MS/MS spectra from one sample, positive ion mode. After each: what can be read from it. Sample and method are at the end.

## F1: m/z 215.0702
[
215.0695 | 100% "precursor"
187.0748 | 81% "C12H11O2+"
159.0799 | 20% "C11H11O+"
]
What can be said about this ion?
Ion formula C13H11O3+; adduct and structure open. Confidence 0.96. It comes off at 29.7 min.

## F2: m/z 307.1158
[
289.1060 | 87% "C16H17O5+"
271.0954 | 64% "C16H15O4+"
253.0850 | 37% "C16H13O3+"
247.0922 | 21%
246.0838 | 4%
245.1161 | 5% "C15H17O3+"
245.0801 | 47% "C14H13O4+"
243.1010 | 23% "C15H15O3+"
229.0853 | 100% "C14H13O3+"
227.1054 | 12% "C15H15O2+"
227.0701 | 15% "C14H11O3+"
225.0904 | 11% "C15H13O2+"
219.1014 | 14% "C13H15O3+"
219.0667 | 4%
217.0857 | 6% "C13H13O3+"
211.0750 | 9% "C14H11O2+"
203.0697 | 21% "C12H11O3+"
201.0906 | 56% "C13H13O2+"
199.0748 | 8% "C13H11O2+"
187.0748 | 20% "C12H11O2+"
175.0747 | 19% "C11H11O2+"
107.0490 | 3%
]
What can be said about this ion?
Likely formula C16H18O6 ([M+H]+, ion C16H19O6+). Confidence 0.85. It comes off at 29.7 min.
Chance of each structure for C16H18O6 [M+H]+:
- Fogacin, CC1OC(CC(=O)O)Cc2cc3c(c(O)c21)C(=O)CCC3O 0.11
- not listed 0.89

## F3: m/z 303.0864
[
303.0856 | 4% "precursor"
285.0752 | 5% "C16H13O5+"
261.0749 | 65% "C14H13O5+"
243.0643 | 8% "C14H11O4+"
215.0695 | 100% "C13H11O3+"
187.0746 | 12% "C12H11O2+"
]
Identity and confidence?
Ion formula C16H15O6+; adduct and structure open. Confidence 1.00. It comes off at 29.7 min.

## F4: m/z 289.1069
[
289.1058 | 43% "precursor"
271.0955 | 33% "C16H15O4+"
253.0850 | 20% "C16H13O3+"
247.0958 | 3%
245.1164 | 14% "C15H17O3+"
243.1010 | 19% "C15H15O3+"
229.0851 | 93% "C14H13O3+"
227.1050 | 11% "C15H15O2+"
227.0696 | 28% "C14H11O3+"
225.0904 | 20% "C15H13O2+"
217.0848 | 3%
215.1059 | 3%
211.0746 | 19% "C14H11O2+"
203.0697 | 15% "C12H11O3+"
201.0903 | 100% "C13H13O2+"
199.0751 | 10% "C13H11O2+"
197.0951 | 5% "C14H13O+"
187.0747 | 40% "C12H11O2+"
183.0795 | 7% "C13H11O+"
175.0748 | 21% "C11H11O2+"
173.0959 | 4% "C12H13O+"
159.0800 | 7% "C11H11O+"
]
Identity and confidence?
Ion formula C16H17O5+; adduct and structure open. Confidence 1.00. It comes off at 29.7 min.

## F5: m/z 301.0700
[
301.0708 | 26% "precursor"
291.0566 | 3%
283.0593 | 11% "C16H11O5+"
259.0589 | 34% "C14H11O5+"
217.0490 | 100% "C12H9O4+"
88.1223 | 3%
]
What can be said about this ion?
Ion formula C16H13O6+; adduct and structure open. Confidence 1.00. It comes off at 29.7 min.

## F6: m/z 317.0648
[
301.0698 | 28%
273.0753 | 39% "C15H13O5+"
259.0593 | 100% "C14H11O5+"
255.0649 | 44% "C15H11O4+"
231.0640 | 13% "C13H11O4+"
151.0388 | 30% "C8H7O3+"
53.9613 | 6%
]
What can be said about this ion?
Ion formula C16H13O7+; adduct and structure open. Confidence 0.99. It comes off at 29.7 min.

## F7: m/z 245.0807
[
245.0799 | 45% "precursor"
227.0694 | 52% "C14H11O3+"
217.0853 | 24% "C13H13O3+"
209.0586 | 6% "C14H9O2+"
203.0698 | 6% "C12H11O3+"
199.0747 | 100% "C13H11O2+"
185.0591 | 21% "C12H9O2+"
181.0640 | 15% "C13H9O+"
171.0800 | 13% "C12H11O+"
157.0638 | 3%
120.0807 | 3%
113.0595 | 3%
83.0497 | 22% "C5H7O+"
]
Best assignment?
Ion formula C14H13O4+; adduct and structure open. Confidence 1.00. It comes off at 29.7 min.

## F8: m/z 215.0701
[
215.0694 | 100% "precursor"
187.0748 | 76% "C12H11O2+"
159.0802 | 19% "C11H11O+"
]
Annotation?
Ion formula C13H11O3+; adduct and structure open. Confidence 0.96. It comes off at 29.7 min.

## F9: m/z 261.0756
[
261.0748 | 70% "precursor"
243.1005 | 99%
243.0648 | 15% "C14H11O4+"
217.0852 | 6% "C13H13O3+"
215.0694 | 100% "C13H11O3+"
201.0539 | 89% "C12H9O3+"
187.0747 | 17% "C12H11O2+"
173.0592 | 27% "C11H9O2+"
]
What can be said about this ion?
Ion formula C14H13O5+; adduct and structure open. Confidence 1.00. It comes off at 29.7 min.

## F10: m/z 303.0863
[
303.0850 | 4% "precursor"
285.0745 | 5% "C16H13O5+"
261.0748 | 63% "C14H13O5+"
243.0639 | 7% "C14H11O4+"
215.0695 | 100% "C13H11O3+"
187.0748 | 13% "C12H11O2+"
]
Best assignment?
Ion formula C16H15O6+; adduct and structure open. Confidence 1.00. It comes off at 29.7 min.

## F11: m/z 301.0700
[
301.0692 | 19% "precursor"
291.0527 | 5%
283.0597 | 7% "C16H11O5+"
259.0595 | 38% "C14H11O5+"
245.3029 | 3%
217.0487 | 100% "C12H9O4+"
130.0646 | 6%
77.0792 | 3%
]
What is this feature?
Ion formula C16H13O6+; adduct and structure open. Confidence 1.00. It comes off at 29.7 min.

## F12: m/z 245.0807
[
245.0799 | 46% "precursor"
227.0695 | 53% "C14H11O3+"
217.0853 | 20% "C13H13O3+"
209.0593 | 5% "C14H9O2+"
203.0695 | 7% "C12H11O3+"
199.0747 | 100% "C13H11O2+"
185.0592 | 21% "C12H9O2+"
181.0641 | 15% "C13H9O+"
171.0799 | 14% "C12H11O+"
160.0515 | 4%
157.0646 | 3%
113.0597 | 3%
83.0496 | 22% "C5H7O+"
]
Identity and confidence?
Ion formula C14H13O4+; adduct and structure open. Confidence 1.00. It comes off at 29.7 min.

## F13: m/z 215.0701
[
215.0694 | 100% "precursor"
187.0747 | 86% "C12H11O2+"
159.0801 | 23% "C11H11O+"
]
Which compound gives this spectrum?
Ion formula C13H11O3+; adduct and structure open. Confidence 0.96. It comes off at 29.7 min.

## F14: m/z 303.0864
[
303.0849 | 4% "precursor"
285.0748 | 5% "C16H13O5+"
261.0748 | 64% "C14H13O5+"
243.0642 | 8% "C14H11O4+"
215.0695 | 100% "C13H11O3+"
187.0747 | 13% "C12H11O2+"
]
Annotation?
Ion formula C16H15O6+; adduct and structure open. Confidence 1.00. It comes off at 29.7 min.

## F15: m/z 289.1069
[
289.1059 | 46% "precursor"
271.0954 | 34% "C16H15O4+"
253.0851 | 23% "C16H13O3+"
245.1165 | 11% "C15H17O3+"
245.0803 | 3%
243.1004 | 21% "C15H15O3+"
229.0851 | 100% "C14H13O3+"
227.1056 | 13% "C15H15O2+"
227.0698 | 21% "C14H11O3+"
225.0900 | 18% "C15H13O2+"
211.0746 | 15% "C14H11O2+"
203.0697 | 14% "C12H11O3+"
201.0904 | 95% "C13H13O2+"
199.0744 | 11% "C13H11O2+"
197.0950 | 4% "C14H13O+"
187.0748 | 36% "C12H11O2+"
183.0801 | 7% "C13H11O+"
175.0749 | 30% "C11H11O2+"
173.0955 | 4% "C12H13O+"
169.0643 | 3%
159.0800 | 6% "C11H11O+"
]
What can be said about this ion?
Ion formula C16H17O5+; adduct and structure open. Confidence 1.00. It comes off at 29.7 min.

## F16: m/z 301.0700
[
301.0699 | 22% "precursor"
283.1055 | 5%
283.0594 | 6% "C16H11O5+"
259.0589 | 36% "C14H11O5+"
232.8181 | 4%
217.0486 | 100% "C12H9O4+"
189.0531 | 5%
131.0687 | 7%
130.0653 | 5%
102.0701 | 3%
98.1233 | 4%
82.9706 | 3%
]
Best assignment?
Ion formula C16H13O6+; adduct and structure open. Confidence 1.00. It comes off at 29.7 min.

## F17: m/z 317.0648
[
301.0697 | 16%
296.8459 | 7%
273.0744 | 38% "C15H13O5+"
259.0590 | 100% "C14H11O5+"
255.0637 | 33% "C15H11O4+"
231.0649 | 28% "C13H11O4+"
151.0388 | 36% "C8H7O3+"
127.0390 | 9% "C6H7O3+"
119.9993 | 7%
91.9800 | 7%
]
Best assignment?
Ion formula C16H13O7+; adduct and structure open. Confidence 0.99. It comes off at 29.7 min.

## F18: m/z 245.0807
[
245.0798 | 43% "precursor"
227.0694 | 52% "C14H11O3+"
217.0852 | 20% "C13H13O3+"
209.0587 | 4% "C14H9O2+"
203.0699 | 6% "C12H11O3+"
199.0747 | 100% "C13H11O2+"
189.0902 | 4%
185.0591 | 22% "C12H9O2+"
181.0641 | 15% "C13H9O+"
171.0799 | 14% "C12H11O+"
83.0496 | 22% "C5H7O+"
]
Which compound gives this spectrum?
Ion formula C14H13O4+; adduct and structure open. Confidence 1.00. It comes off at 29.7 min.

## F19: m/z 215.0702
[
215.0694 | 100% "precursor"
187.0748 | 78% "C12H11O2+"
159.0801 | 20% "C11H11O+"
]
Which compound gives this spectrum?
Ion formula C13H11O3+; adduct and structure open. Confidence 0.96. It comes off at 29.7 min.

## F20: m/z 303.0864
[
303.0846 | 4% "precursor"
285.0748 | 4% "C16H13O5+"
261.0748 | 61% "C14H13O5+"
243.0641 | 8% "C14H11O4+"
215.0694 | 100% "C13H11O3+"
187.0748 | 13% "C12H11O2+"
]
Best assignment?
Ion formula C16H15O6+; adduct and structure open. Confidence 1.00. It comes off at 29.7 min.

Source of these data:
Source: Streptomyces coelicolor
Instrument: Diones UltiMate 3000
Study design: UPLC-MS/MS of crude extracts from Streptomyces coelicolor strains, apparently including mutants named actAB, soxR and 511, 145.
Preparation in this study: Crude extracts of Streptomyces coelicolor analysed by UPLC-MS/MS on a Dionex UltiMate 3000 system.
Project: Streptomyces data August 2019
Repository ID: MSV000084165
